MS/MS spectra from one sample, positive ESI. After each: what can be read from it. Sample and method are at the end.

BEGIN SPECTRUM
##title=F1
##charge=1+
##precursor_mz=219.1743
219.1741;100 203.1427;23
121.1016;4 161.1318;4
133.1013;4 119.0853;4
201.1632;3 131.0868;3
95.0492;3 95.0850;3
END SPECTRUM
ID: The ion is C15H23O+. RT = 4.5 min.
Ranked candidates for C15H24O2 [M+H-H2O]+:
- 3,5-Di-tert-butyl-4-hydroxybenzyl alcohol, CC(C)(C)c1cc(CO)cc(C(C)(C)C)c1O 0.30
- none of these 0.70
Peak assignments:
- 95.0492 C6H7O+
- 95.0850 C7H11+
- 119.0853 C9H11+
- 121.1016 C9H13+ loss of C6H10O
- 133.1013 C10H13+ loss of C5H10O
- 161.1318 C12H17+ loss of C3H6O
- 201.1632 C15H21+ loss of H2O
- 203.1427 C14H19O+ loss of CH4
- 219.1741 precursor

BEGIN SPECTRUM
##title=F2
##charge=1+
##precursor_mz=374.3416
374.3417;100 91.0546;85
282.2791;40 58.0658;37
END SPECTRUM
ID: Ion C25H44NO+, likely [M]+ of C25H44NO; structure open. Class: Benzene and substituted derivatives. RT = 4.4 min.
Ranked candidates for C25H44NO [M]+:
- benzyl-hexadecanoyl-dimethylazanium, CCCCCCCCCCCCCCCC(=O)[N+](C)(C)Cc1ccccc1 0.16
- CC(=O)CCCCCCCCCCCCCC[N+](C)(C)Cc1ccccc1 (in silico) 0.14
- none of these 0.70
Peak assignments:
- 58.0658 C3H8N+
- 91.0546 C7H7+
- 282.2791 C18H36NO+ loss of C7H8
- 374.3417 precursor

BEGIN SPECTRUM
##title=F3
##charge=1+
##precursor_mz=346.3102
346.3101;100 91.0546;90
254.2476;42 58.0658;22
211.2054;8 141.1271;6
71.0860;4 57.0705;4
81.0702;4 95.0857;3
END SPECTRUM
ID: Ion C23H40NO+, likely [M]+ of C23H40NO; structure open. Class: Benzene and substituted derivatives. RT = 4.3 min.
Ranked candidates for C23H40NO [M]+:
- CC(=O)CCCCCCCCCCCC[N+](C)(C)Cc1ccccc1 0.06
- CCCCCCCCCCCC(=O)CC[N+](C)(C)Cc1ccccc1 (in silico) 0.04
- CCCCCCCCC(=O)CCCCC[N+](C)(C)Cc1ccccc1 (in silico) 0.03
- none of these 0.87
Peak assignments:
- 57.0705 C4H9+
- 58.0658 C3H8N+
- 71.0860 C5H11+
- 81.0702 C6H9+
- 91.0546 C7H7+
- 141.1271 C9H17O+
- 211.2054 C14H27O+
- 254.2476 C16H32NO+ loss of C7H8
- 346.3101 precursor

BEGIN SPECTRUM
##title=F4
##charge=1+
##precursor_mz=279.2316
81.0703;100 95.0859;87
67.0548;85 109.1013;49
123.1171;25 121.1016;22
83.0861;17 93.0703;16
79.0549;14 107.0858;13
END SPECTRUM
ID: The ion is C18H31O2+. Class: Fatty Acyls. RT = 4.2 min.
Peak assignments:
- 67.0548 C5H7+
- 79.0549 C6H7+
- 81.0703 C6H9+
- 83.0861 C6H11+
- 93.0703 C7H9+
- 95.0859 C7H11+
- 107.0858 C8H11+
- 109.1013 C8H13+
- 121.1016 C9H13+
- 123.1171 C9H15+

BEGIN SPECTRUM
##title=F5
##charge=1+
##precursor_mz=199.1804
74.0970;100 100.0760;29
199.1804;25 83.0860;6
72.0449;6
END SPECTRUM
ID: Ion C11H23N2O+, likely [M+H]+ of C11H22N2O; structure open. Class: Organic carbonic acids and derivatives. RT = 4.0 min.
Ranked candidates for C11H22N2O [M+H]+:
- 3-cyclohexyl-1,1-diethylurea, CCN(CC)C(=O)NC1CCCCC1 0.20
- none of these 0.80
Peak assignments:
- 72.0449 C3H6NO+
- 74.0970 C4H12N+
- 83.0860 C6H11+
- 100.0760 C5H10NO+ loss of C6H13N
- 199.1804 precursor

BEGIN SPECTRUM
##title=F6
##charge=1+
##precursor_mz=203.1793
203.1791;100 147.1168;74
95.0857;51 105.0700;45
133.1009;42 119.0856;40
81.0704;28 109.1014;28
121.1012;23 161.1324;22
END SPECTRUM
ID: The ion is C15H23+. RT = 4.5 min.
Peak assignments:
- 81.0704 C6H9+
- 95.0857 C7H11+
- 105.0700 C8H9+ loss of C7H14
- 109.1014 C8H13+ loss of C7H10
- 119.0856 C9H11+ loss of C6H12
- 121.1012 C9H13+ loss of C6H10
- 133.1009 C10H13+ loss of C5H10
- 147.1168 C11H15+ loss of C4H8
- 161.1324 C12H17+ loss of C3H6
- 203.1791 precursor

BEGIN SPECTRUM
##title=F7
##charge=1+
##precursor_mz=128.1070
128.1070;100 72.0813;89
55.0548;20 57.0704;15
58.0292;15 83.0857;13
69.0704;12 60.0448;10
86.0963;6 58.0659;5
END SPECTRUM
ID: The ion is C7H14NO+. RT = 4.0 min.
Peak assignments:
- 55.0548 C4H7+ loss of C3H7NO
- 57.0704 C4H9+ loss of C3H5NO
- 58.0292 C2H4NO+ loss of C5H10
- 58.0659 C3H8N+ loss of C4H6O
- 60.0448 C2H6NO+ loss of C5H8
- 69.0704 C5H9+ loss of C2H5NO
- 72.0813 C4H10N+ loss of C3H4O
- 83.0857 C6H11+ loss of CH3NO
- 86.0963 C5H12N+ loss of C2H2O
- 128.1070 precursor

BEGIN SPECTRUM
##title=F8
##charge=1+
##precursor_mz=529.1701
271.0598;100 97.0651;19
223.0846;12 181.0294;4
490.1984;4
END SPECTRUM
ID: No confident match or formula. RT = 4.1 min

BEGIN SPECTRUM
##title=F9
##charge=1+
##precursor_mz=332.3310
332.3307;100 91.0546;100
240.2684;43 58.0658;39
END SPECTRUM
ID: Benzyl-dimethyl-tetradecylammonium, CCCCCCCCCCCCCC[N+](C)(C)Cc1ccccc1 or a close isomer (C23H42N, [M]+). Class: Benzene and substituted derivatives. RT = 4.4 min.
Ranked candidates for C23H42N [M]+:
- Benzyl-dimethyl-tetradecylammonium, CCCCCCCCCCCCCC[N+](C)(C)Cc1ccccc1 0.97
- none of these 0.03
Peak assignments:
- 58.0658 C3H8N+
- 91.0546 C7H7+
- 240.2684 C16H34N+ loss of C7H8
- 332.3307 precursor

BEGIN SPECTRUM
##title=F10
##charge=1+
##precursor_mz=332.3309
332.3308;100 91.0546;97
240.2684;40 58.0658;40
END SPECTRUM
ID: Benzyl-dimethyl-tetradecylammonium, CCCCCCCCCCCCCC[N+](C)(C)Cc1ccccc1 or a close isomer (C23H42N, [M]+). Class: Benzene and substituted derivatives. RT = 4.5 min.
Ranked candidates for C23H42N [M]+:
- Benzyl-dimethyl-tetradecylammonium, CCCCCCCCCCCCCC[N+](C)(C)Cc1ccccc1 0.97
- none of these 0.03
Peak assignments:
- 58.0658 C3H8N+
- 91.0546 C7H7+
- 240.2684 C16H34N+ loss of C7H8
- 332.3308 precursor

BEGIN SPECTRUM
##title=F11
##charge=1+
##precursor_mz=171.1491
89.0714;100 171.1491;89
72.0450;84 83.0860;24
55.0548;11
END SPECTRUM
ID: Ion C9H19N2O+, likely [M+H]+ of C9H18N2O; structure open. RT = 4.4 min.
Ranked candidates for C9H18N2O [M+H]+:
- 3-Cyclohexyl-1,1-dimethylurea, CN(C)C(=O)NC1CCCCC1 0.28
- none of these 0.72
Peak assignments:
- 55.0548 C4H7+
- 72.0450 C3H6NO+ loss of C6H13N
- 83.0860 C6H11+ loss of C3H8N2O
- 89.0714 C3H9N2O+ loss of C6H10
- 171.1491 precursor

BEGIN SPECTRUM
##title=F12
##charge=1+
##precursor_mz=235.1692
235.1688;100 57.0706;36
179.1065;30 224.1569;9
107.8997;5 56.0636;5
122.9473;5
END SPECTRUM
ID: Ion C15H23O2+, likely [M+H]+ of C15H22O2; structure open. RT = 4.2 min.
Ranked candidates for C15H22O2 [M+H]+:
- 3,5-Ditert-butyl-4-hydroxybenzaldehyde, CC(C)(C)c1cc(C=O)cc(C(C)(C)C)c1O 0.46
- 3,5-Di-tert-butylsalicylaldehyde, CC(C)(C)c1cc(C=O)c(O)c(C(C)(C)C)c1 0.04
- none of these 0.50
Peak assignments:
- 57.0706 C4H9+
- 179.1065 C11H15O2+ loss of C4H8
- 235.1688 precursor

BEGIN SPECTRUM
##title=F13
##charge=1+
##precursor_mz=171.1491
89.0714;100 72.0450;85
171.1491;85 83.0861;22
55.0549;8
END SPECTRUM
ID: Ion C9H19N2O+, likely [M+H]+ of C9H18N2O; structure open. RT = 4.5 min.
Ranked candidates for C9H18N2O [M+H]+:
- 3-Cyclohexyl-1,1-dimethylurea, CN(C)C(=O)NC1CCCCC1 0.28
- none of these 0.72
Peak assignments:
- 55.0549 C4H7+
- 72.0450 C3H6NO+ loss of C6H13N
- 83.0861 C6H11+ loss of C3H8N2O
- 89.0714 C3H9N2O+ loss of C6H10
- 171.1491 precursor

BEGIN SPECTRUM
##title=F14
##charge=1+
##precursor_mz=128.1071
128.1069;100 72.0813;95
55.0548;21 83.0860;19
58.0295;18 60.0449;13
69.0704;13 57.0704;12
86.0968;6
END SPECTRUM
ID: The ion is C7H14NO+. RT = 4.2 min.
Peak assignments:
- 55.0548 C4H7+ loss of C3H7NO
- 57.0704 C4H9+ loss of C3H5NO
- 58.0295 C2H4NO+ loss of C5H10
- 60.0449 C2H6NO+ loss of C5H8
- 69.0704 C5H9+ loss of C2H5NO
- 72.0813 C4H10N+ loss of C3H4O
- 83.0860 C6H11+ loss of CH3NO
- 86.0968 C5H12N+ loss of C2H2O
- 128.1069 precursor

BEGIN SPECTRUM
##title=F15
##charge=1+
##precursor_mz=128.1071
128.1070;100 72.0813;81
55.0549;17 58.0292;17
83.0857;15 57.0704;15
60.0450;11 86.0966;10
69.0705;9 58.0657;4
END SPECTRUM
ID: The ion is C7H14NO+. RT = 4.3 min.
Peak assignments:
- 55.0549 C4H7+ loss of C3H7NO
- 57.0704 C4H9+ loss of C3H5NO
- 58.0292 C2H4NO+ loss of C5H10
- 58.0657 C3H8N+ loss of C4H6O
- 60.0450 C2H6NO+ loss of C5H8
- 69.0705 C5H9+ loss of C2H5NO
- 72.0813 C4H10N+ loss of C3H4O
- 83.0857 C6H11+ loss of CH3NO
- 86.0966 C5H12N+ loss of C2H2O
- 128.1070 precursor

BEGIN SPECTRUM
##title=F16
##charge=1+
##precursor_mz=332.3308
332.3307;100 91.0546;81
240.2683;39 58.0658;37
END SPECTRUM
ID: Benzyl-dimethyl-tetradecylammonium, CCCCCCCCCCCCCC[N+](C)(C)Cc1ccccc1 or a close isomer (C23H42N, [M]+). Class: Benzene and substituted derivatives. RT = 4.2 min.
Ranked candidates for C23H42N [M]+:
- Benzyl-dimethyl-tetradecylammonium, CCCCCCCCCCCCCC[N+](C)(C)Cc1ccccc1 0.97
- none of these 0.03
Peak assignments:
- 58.0658 C3H8N+
- 91.0546 C7H7+
- 240.2683 C16H34N+ loss of C7H8
- 332.3307 precursor

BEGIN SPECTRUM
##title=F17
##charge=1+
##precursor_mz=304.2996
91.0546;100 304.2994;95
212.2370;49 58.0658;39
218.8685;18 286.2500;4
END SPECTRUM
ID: Benzododecinium, CCCCCCCCCCCC[N+](C)(C)Cc1ccccc1 or a close isomer (C21H38N, [M]+). Class: Benzene and substituted derivatives. RT = 4.0 min.
Ranked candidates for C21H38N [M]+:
- Benzododecinium, CCCCCCCCCCCC[N+](C)(C)Cc1ccccc1 0.96
- none of these 0.04
Peak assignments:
- 58.0658 C3H8N+
- 91.0546 C7H7+
- 212.2370 C14H30N+ loss of C7H8
- 304.2994 precursor

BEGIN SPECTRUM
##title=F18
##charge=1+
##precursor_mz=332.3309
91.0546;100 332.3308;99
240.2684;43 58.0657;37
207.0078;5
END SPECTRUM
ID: Benzyl-dimethyl-tetradecylammonium, CCCCCCCCCCCCCC[N+](C)(C)Cc1ccccc1 or a close isomer (C23H42N, [M]+). Class: Benzene and substituted derivatives. RT = 4.1 min.
Ranked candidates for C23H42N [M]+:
- Benzyl-dimethyl-tetradecylammonium, CCCCCCCCCCCCCC[N+](C)(C)Cc1ccccc1 0.97
- none of these 0.03
Peak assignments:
- 58.0657 C3H8N+
- 91.0546 C7H7+
- 240.2684 C16H34N+ loss of C7H8
- 332.3308 precursor

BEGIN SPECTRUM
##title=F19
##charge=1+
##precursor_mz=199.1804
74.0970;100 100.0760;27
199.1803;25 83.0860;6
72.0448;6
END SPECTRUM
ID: Ion C11H23N2O+, likely [M+H]+ of C11H22N2O; structure open. Class: Organic carbonic acids and derivatives. RT = 4.5 min.
Ranked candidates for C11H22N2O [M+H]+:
- 3-cyclohexyl-1,1-diethylurea, CCN(CC)C(=O)NC1CCCCC1 0.20
- none of these 0.80
Peak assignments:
- 72.0448 C3H6NO+
- 74.0970 C4H12N+
- 83.0860 C6H11+
- 100.0760 C5H10NO+ loss of C6H13N
- 199.1803 precursor

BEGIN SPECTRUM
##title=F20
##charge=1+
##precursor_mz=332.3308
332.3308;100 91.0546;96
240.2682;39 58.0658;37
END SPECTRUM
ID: Benzyl-dimethyl-tetradecylammonium, CCCCCCCCCCCCCC[N+](C)(C)Cc1ccccc1 or a close isomer (C23H42N, [M]+). Class: Benzene and substituted derivatives. RT = 4.2 min.
Ranked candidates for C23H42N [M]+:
- Benzyl-dimethyl-tetradecylammonium, CCCCCCCCCCCCCC[N+](C)(C)Cc1ccccc1 0.97
- none of these 0.03
Peak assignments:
- 58.0658 C3H8N+
- 91.0546 C7H7+
- 240.2682 C16H34N+ loss of C7H8
- 332.3308 precursor

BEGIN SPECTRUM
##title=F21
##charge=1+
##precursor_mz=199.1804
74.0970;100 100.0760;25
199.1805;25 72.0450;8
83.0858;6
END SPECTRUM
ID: Ion C11H23N2O+, likely [M+H]+ of C11H22N2O; structure open. Class: Organic carbonic acids and derivatives. RT = 4.1 min.
Ranked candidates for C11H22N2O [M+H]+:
- 3-cyclohexyl-1,1-diethylurea, CCN(CC)C(=O)NC1CCCCC1 0.20
- none of these 0.80
Peak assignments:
- 72.0450 C3H6NO+
- 74.0970 C4H12N+
- 83.0858 C6H11+
- 100.0760 C5H10NO+ loss of C6H13N
- 199.1805 precursor

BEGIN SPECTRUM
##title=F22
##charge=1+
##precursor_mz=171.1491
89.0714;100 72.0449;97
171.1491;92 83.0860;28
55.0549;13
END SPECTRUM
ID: Ion C9H19N2O+, likely [M+H]+ of C9H18N2O; structure open. RT = 4.3 min.
Ranked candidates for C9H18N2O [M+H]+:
- 3-Cyclohexyl-1,1-dimethylurea, CN(C)C(=O)NC1CCCCC1 0.28
- none of these 0.72
Peak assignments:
- 55.0549 C4H7+
- 72.0449 C3H6NO+ loss of C6H13N
- 83.0860 C6H11+ loss of C3H8N2O
- 89.0714 C3H9N2O+ loss of C6H10
- 171.1491 precursor

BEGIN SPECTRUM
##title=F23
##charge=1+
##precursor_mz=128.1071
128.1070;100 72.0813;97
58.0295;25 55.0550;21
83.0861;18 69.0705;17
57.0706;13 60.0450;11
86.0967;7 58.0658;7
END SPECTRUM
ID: The ion is C7H14NO+. RT = 4.1 min.
Peak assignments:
- 55.0550 C4H7+ loss of C3H7NO
- 57.0706 C4H9+ loss of C3H5NO
- 58.0295 C2H4NO+ loss of C5H10
- 58.0658 C3H8N+ loss of C4H6O
- 60.0450 C2H6NO+ loss of C5H8
- 69.0705 C5H9+ loss of C2H5NO
- 72.0813 C4H10N+ loss of C3H4O
- 83.0861 C6H11+ loss of CH3NO
- 86.0967 C5H12N+ loss of C2H2O
- 128.1070 precursor

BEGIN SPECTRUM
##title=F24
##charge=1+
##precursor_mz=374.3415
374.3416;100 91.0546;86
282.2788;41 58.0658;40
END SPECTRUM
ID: Ion C25H44NO+, likely [M]+ of C25H44NO; structure open. Class: Benzene and substituted derivatives. RT = 4.5 min.
Ranked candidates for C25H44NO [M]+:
- benzyl-hexadecanoyl-dimethylazanium, CCCCCCCCCCCCCCCC(=O)[N+](C)(C)Cc1ccccc1 0.16
- CC(=O)CCCCCCCCCCCCCC[N+](C)(C)Cc1ccccc1 (in silico) 0.14
- none of these 0.70
Peak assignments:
- 58.0658 C3H8N+
- 91.0546 C7H7+
- 282.2788 C18H36NO+ loss of C7H8
- 374.3416 precursor

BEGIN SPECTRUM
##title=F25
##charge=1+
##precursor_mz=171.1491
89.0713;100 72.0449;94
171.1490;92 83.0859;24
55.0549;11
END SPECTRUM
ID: Ion C9H19N2O+, likely [M+H]+ of C9H18N2O; structure open. RT = 4.2 min.
Ranked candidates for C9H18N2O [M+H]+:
- 3-Cyclohexyl-1,1-dimethylurea, CN(C)C(=O)NC1CCCCC1 0.28
- none of these 0.72
Peak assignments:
- 55.0549 C4H7+
- 72.0449 C3H6NO+ loss of C6H13N
- 83.0859 C6H11+ loss of C3H8N2O
- 89.0713 C3H9N2O+ loss of C6H10
- 171.1490 precursor

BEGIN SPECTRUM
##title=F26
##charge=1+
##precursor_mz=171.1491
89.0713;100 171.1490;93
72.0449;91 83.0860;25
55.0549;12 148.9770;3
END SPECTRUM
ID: Ion C9H19N2O+, likely [M+H]+ of C9H18N2O; structure open. RT = 4.1 min.
Ranked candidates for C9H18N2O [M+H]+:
- 3-Cyclohexyl-1,1-dimethylurea, CN(C)C(=O)NC1CCCCC1 0.28
- none of these 0.72
Peak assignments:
- 55.0549 C4H7+
- 72.0449 C3H6NO+ loss of C6H13N
- 83.0860 C6H11+ loss of C3H8N2O
- 89.0713 C3H9N2O+ loss of C6H10
- 171.1490 precursor

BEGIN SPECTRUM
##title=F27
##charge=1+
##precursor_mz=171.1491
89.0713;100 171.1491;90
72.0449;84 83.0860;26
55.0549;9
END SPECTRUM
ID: Ion C9H19N2O+, likely [M+H]+ of C9H18N2O; structure open. RT = 4.5 min.
Ranked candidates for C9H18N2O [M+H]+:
- 3-Cyclohexyl-1,1-dimethylurea, CN(C)C(=O)NC1CCCCC1 0.28
- none of these 0.72
Peak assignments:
- 55.0549 C4H7+
- 72.0449 C3H6NO+ loss of C6H13N
- 83.0860 C6H11+ loss of C3H8N2O
- 89.0713 C3H9N2O+ loss of C6H10
- 171.1491 precursor

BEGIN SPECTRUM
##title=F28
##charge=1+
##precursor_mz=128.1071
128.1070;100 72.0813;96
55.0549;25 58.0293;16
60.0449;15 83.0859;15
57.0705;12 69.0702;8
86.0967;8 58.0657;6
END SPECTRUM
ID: The ion is C7H14NO+. RT = 4.5 min.
Peak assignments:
- 55.0549 C4H7+ loss of C3H7NO
- 57.0705 C4H9+ loss of C3H5NO
- 58.0293 C2H4NO+ loss of C5H10
- 58.0657 C3H8N+ loss of C4H6O
- 60.0449 C2H6NO+ loss of C5H8
- 69.0702 C5H9+ loss of C2H5NO
- 72.0813 C4H10N+ loss of C3H4O
- 83.0859 C6H11+ loss of CH3NO
- 86.0967 C5H12N+ loss of C2H2O
- 128.1070 precursor

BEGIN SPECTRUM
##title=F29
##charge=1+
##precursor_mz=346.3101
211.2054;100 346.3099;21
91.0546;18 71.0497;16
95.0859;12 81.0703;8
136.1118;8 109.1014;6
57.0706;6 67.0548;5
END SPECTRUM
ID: Ion C23H40NO+, likely [M]+ of C23H40NO; structure open. Class: Benzene and substituted derivatives. RT = 4.5 min.
Ranked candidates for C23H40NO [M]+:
- CCCCCCCCCCC(=O)CCC[N+](C)(C)Cc1ccccc1 (in silico) 0.17
- none of these 0.83
Peak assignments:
- 57.0706 C4H9+
- 67.0548 C5H7+
- 71.0497 C4H7O+
- 81.0703 C6H9+
- 91.0546 C7H7+
- 95.0859 C7H11+
- 109.1014 C8H13+
- 136.1118 C9H14N+
- 211.2054 C14H27O+
- 346.3099 precursor

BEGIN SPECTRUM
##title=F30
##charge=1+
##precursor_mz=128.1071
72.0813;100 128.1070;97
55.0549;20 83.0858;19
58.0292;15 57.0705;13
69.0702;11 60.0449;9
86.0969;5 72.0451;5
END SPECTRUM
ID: The ion is C7H14NO+. RT = 4.4 min.
Peak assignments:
- 55.0549 C4H7+ loss of C3H7NO
- 57.0705 C4H9+ loss of C3H5NO
- 58.0292 C2H4NO+ loss of C5H10
- 60.0449 C2H6NO+ loss of C5H8
- 69.0702 C5H9+ loss of C2H5NO
- 72.0451 C3H6NO+ loss of C4H8
- 72.0813 C4H10N+ loss of C3H4O
- 83.0858 C6H11+ loss of CH3NO
- 86.0969 C5H12N+ loss of C2H2O
- 128.1070 precursor

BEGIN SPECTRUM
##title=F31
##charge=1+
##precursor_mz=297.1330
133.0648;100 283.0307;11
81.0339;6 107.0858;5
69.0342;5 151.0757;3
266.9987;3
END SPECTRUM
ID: Ion C15H21O6+, likely [M+H]+ of C15H20O6; structure open. Class: Benzene and substituted derivatives. RT = 4.5 min.
Peak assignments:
- 69.0342 C4H5O+
- 81.0339 C5H5O+
- 107.0858 C8H11+
- 133.0648 C9H9O+

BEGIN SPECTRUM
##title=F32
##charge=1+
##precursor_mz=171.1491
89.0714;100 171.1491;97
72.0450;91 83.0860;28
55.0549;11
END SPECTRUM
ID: Ion C9H19N2O+, likely [M+H]+ of C9H18N2O; structure open. RT = 4.0 min.
Ranked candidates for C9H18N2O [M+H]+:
- 3-Cyclohexyl-1,1-dimethylurea, CN(C)C(=O)NC1CCCCC1 0.28
- none of these 0.72
Peak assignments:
- 55.0549 C4H7+
- 72.0450 C3H6NO+ loss of C6H13N
- 83.0860 C6H11+ loss of C3H8N2O
- 89.0714 C3H9N2O+ loss of C6H10
- 171.1491 precursor

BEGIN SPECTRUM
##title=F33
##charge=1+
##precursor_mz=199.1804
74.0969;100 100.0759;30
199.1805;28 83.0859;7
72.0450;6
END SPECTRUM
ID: Ion C11H23N2O+, likely [M+H]+ of C11H22N2O; structure open. Class: Organic carbonic acids and derivatives. RT = 4.0 min.
Ranked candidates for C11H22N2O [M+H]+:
- 3-cyclohexyl-1,1-diethylurea, CCN(CC)C(=O)NC1CCCCC1 0.20
- none of these 0.80
Peak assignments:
- 72.0450 C3H6NO+
- 74.0969 C4H12N+
- 83.0859 C6H11+
- 100.0759 C5H10NO+ loss of C6H13N
- 199.1805 precursor

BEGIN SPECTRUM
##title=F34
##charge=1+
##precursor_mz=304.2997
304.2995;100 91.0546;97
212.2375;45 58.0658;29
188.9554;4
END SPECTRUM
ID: Benzododecinium, CCCCCCCCCCCC[N+](C)(C)Cc1ccccc1 or a close isomer (C21H38N, [M]+). Class: Benzene and substituted derivatives. RT = 4.1 min.
Ranked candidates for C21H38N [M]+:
- Benzododecinium, CCCCCCCCCCCC[N+](C)(C)Cc1ccccc1 0.97
- none of these 0.03
Peak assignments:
- 58.0658 C3H8N+
- 91.0546 C7H7+
- 212.2375 C14H30N+ loss of C7H8
- 304.2995 precursor

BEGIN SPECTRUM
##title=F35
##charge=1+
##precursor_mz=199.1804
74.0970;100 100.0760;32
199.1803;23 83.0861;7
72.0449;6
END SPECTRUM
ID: Ion C11H23N2O+, likely [M+H]+ of C11H22N2O; structure open. Class: Organic carbonic acids and derivatives. RT = 4.3 min.
Ranked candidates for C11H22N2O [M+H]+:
- 3-cyclohexyl-1,1-diethylurea, CCN(CC)C(=O)NC1CCCCC1 0.20
- none of these 0.80
Peak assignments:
- 72.0449 C3H6NO+
- 74.0970 C4H12N+
- 83.0861 C6H11+
- 100.0760 C5H10NO+ loss of C6H13N
- 199.1803 precursor

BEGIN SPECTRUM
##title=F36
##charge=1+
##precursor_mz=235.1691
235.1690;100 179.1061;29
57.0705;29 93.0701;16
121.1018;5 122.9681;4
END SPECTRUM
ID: Ion C15H23O2+, likely [M+H]+ of C15H22O2; structure open. RT = 4.1 min.
Ranked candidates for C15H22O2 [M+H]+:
- 3,5-Ditert-butyl-4-hydroxybenzaldehyde, CC(C)(C)c1cc(C=O)cc(C(C)(C)C)c1O 0.44
- 3,5-Di-tert-butylsalicylaldehyde, CC(C)(C)c1cc(C=O)c(O)c(C(C)(C)C)c1 0.05
- none of these 0.51
Peak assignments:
- 57.0705 C4H9+
- 93.0701 C7H9+
- 121.1018 C9H13+
- 179.1061 C11H15O2+ loss of C4H8
- 235.1690 precursor

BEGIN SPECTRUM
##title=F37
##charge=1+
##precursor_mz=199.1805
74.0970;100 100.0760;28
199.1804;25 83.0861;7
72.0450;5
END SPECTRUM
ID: Ion C11H23N2O+, likely [M+H]+ of C11H22N2O; structure open. Class: Organic carbonic acids and derivatives. RT = 4.4 min.
Ranked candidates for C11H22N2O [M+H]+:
- 3-cyclohexyl-1,1-diethylurea, CCN(CC)C(=O)NC1CCCCC1 0.20
- none of these 0.80
Peak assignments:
- 72.0450 C3H6NO+
- 74.0970 C4H12N+
- 83.0861 C6H11+
- 100.0760 C5H10NO+ loss of C6H13N
- 199.1804 precursor

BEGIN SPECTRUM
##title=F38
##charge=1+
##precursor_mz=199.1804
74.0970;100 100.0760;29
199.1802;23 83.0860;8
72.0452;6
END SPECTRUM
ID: Ion C11H23N2O+, likely [M+H]+ of C11H22N2O; structure open. Class: Organic carbonic acids and derivatives. RT = 4.2 min.
Ranked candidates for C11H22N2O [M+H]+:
- 3-cyclohexyl-1,1-diethylurea, CCN(CC)C(=O)NC1CCCCC1 0.20
- none of these 0.80
Peak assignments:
- 72.0452 C3H6NO+
- 74.0970 C4H12N+
- 83.0860 C6H11+
- 100.0760 C5H10NO+ loss of C6H13N
- 199.1802 precursor

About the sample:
Mass spectrometer: Q Exactive HF
This injection: run type: medium control
Dataset: Tuebingen Natural Product discover Class
Tags: Natural compounds, Streptomyces
